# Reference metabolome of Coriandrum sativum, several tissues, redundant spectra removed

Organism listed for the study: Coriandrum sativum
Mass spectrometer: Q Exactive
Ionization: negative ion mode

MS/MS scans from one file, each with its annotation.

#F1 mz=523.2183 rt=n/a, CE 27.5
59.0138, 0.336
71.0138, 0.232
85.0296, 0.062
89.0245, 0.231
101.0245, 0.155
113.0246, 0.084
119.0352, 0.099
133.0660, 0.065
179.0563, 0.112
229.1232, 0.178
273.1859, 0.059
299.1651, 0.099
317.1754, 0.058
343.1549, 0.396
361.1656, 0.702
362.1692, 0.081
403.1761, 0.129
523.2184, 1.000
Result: Ion C26H35O11-, likely [M-H]- of C26H36O11; structure open.
Peak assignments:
- 59.0138 C2H3O2-
- 71.0138 C3H3O2-
- 85.0296 C4H5O2-
- 89.0245 C3H5O3-
- 101.0245 C4H5O3-
- 113.0246 C5H5O3-
- 119.0352 C4H7O4-
- 133.0660 C9H9O-
- 179.0563 C6H11O6-
- 229.1232 C15H17O2-
- 273.1859 C18H25O2-
- 299.1651 C19H23O3-
- 317.1754 C19H25O4-
- 343.1549 C20H23O5-
- 361.1656 C20H25O6-
- 403.1761 C22H27O7-
- 523.2184 precursor

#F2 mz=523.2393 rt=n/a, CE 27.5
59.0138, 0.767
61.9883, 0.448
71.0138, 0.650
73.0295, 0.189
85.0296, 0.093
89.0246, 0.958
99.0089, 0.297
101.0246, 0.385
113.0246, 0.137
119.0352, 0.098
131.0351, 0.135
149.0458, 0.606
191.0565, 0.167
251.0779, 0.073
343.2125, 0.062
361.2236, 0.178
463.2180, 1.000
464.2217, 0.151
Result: Ion formula C23H39O13-; adduct and structure open.
Peak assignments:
- 59.0138 C2H3O2-
- 71.0138 C3H3O2-
- 73.0295 C3H5O2-
- 85.0296 C4H5O2-
- 89.0246 C3H5O3-
- 99.0089 C4H3O3-
- 101.0246 C4H5O3-
- 113.0246 C5H5O3-
- 119.0352 C4H7O4-
- 131.0351 C5H7O4-
- 149.0458 C5H9O5-
- 191.0565 C7H11O6-
- 251.0779 C9H15O8-
- 343.2125 C18H31O6-
- 361.2236 C18H33O7-
- 463.2180 C21H35O11-

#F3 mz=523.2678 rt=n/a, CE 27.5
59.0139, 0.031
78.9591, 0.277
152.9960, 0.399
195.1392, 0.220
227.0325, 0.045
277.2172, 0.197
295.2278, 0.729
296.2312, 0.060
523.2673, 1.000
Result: Ion C24H44O10P-, likely [M-H]- of C24H45O10P; structure open.
Peak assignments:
- 59.0139 C2H3O2-
- 78.9591 O3P-
- 152.9960 C3H6O5P-
- 195.1392 C12H19O2-
- 227.0325 C6H12O7P-
- 277.2172 C18H29O2-
- 295.2278 C18H31O3-
- 523.2673 precursor

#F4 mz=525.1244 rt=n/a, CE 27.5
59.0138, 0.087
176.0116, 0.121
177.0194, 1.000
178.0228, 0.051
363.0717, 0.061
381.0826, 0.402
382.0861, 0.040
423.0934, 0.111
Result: Ion C23H25O14-, likely [M-H]- of C23H26O14; structure open.
Peak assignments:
- 59.0138 C2H3O2-
- 177.0194 C9H5O4-
- 363.0717 C17H15O9-
- 381.0826 C17H17O10-
- 423.0934 C19H19O11-

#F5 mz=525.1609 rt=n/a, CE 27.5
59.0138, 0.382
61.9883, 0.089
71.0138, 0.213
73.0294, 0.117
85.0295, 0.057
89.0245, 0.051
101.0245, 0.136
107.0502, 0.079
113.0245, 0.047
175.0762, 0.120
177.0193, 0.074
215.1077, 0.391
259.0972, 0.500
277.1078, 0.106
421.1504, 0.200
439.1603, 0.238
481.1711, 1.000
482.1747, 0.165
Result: Ion C24H29O13-, likely [M-H]- of C24H30O13; structure open.
Peak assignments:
- 59.0138 C2H3O2-
- 71.0138 C3H3O2-
- 73.0294 C3H5O2-
- 85.0295 C4H5O2-
- 89.0245 C3H5O3-
- 101.0245 C4H5O3-
- 107.0502 C7H7O-
- 113.0245 C5H5O3-
- 175.0762 C11H11O2-
- 177.0193 C9H5O4-
- 215.1077 C14H15O2-
- 259.0972 C15H15O4-
- 277.1078 C15H17O5-
- 421.1504 C21H25O9-
- 439.1603 C21H27O10-
- 481.1711 C23H29O11-

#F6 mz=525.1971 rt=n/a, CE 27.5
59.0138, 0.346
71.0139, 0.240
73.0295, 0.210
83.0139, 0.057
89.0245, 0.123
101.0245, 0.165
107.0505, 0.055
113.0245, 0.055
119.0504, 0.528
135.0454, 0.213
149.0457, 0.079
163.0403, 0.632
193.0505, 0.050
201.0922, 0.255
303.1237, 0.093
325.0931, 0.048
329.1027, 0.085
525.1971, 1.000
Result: Ion C25H33O12-, likely [M-H]- of C25H34O12; structure open.
Peak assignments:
- 59.0138 C2H3O2-
- 71.0139 C3H3O2-
- 73.0295 C3H5O2-
- 83.0139 C4H3O2-
- 89.0245 C3H5O3-
- 101.0245 C4H5O3-
- 107.0505 C7H7O-
- 113.0245 C5H5O3-
- 119.0504 C8H7O-
- 135.0454 C8H7O2-
- 149.0457 C5H9O5-
- 163.0403 C9H7O3-
- 193.0505 C10H9O4-
- 201.0922 C13H13O2-
- 303.1237 C17H19O5-
- 325.0931 C15H17O8-
- 329.1027 C18H17O6-
- 525.1971 precursor

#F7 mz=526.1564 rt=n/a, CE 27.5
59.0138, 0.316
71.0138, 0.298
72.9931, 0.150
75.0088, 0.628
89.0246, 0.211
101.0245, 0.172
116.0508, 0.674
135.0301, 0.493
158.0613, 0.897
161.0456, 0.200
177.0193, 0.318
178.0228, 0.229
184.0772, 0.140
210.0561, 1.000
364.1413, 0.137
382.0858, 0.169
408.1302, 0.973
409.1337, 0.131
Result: Ion formula C23H28NO13-; adduct and structure open.
Peak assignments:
- 59.0138 C2H3O2-
- 71.0138 C3H3O2-
- 72.9931 C2HO3-
- 75.0088 C2H3O3-
- 89.0246 C3H5O3-
- 101.0245 C4H5O3-
- 116.0508 C8H6N-
- 135.0301 C4H7O5-
- 158.0613 C10H8NO-
- 161.0456 C6H9O5-
- 177.0193 C9H5O4-
- 184.0772 C12H10NO-
- 210.0561 C13H8NO2-
- 364.1413 C18H22NO7-
- 408.1302 C19H22NO9-

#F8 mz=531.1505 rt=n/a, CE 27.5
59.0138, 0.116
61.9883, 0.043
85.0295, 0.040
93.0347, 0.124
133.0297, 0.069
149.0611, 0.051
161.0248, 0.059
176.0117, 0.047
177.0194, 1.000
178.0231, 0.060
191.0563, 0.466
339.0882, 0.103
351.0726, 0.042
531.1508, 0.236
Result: Ion C26H27O12-, likely [M-H]- of C26H28O12; structure open.
Peak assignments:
- 59.0138 C2H3O2-
- 85.0295 C4H5O2-
- 93.0347 C6H5O-
- 133.0297 C8H5O2-
- 149.0611 C9H9O2-
- 161.0248 C9H5O3-
- 177.0194 C9H5O4-
- 191.0563 C7H11O6-
- 339.0882 C19H15O6-
- 351.0726 C16H15O9-
- 531.1508 precursor
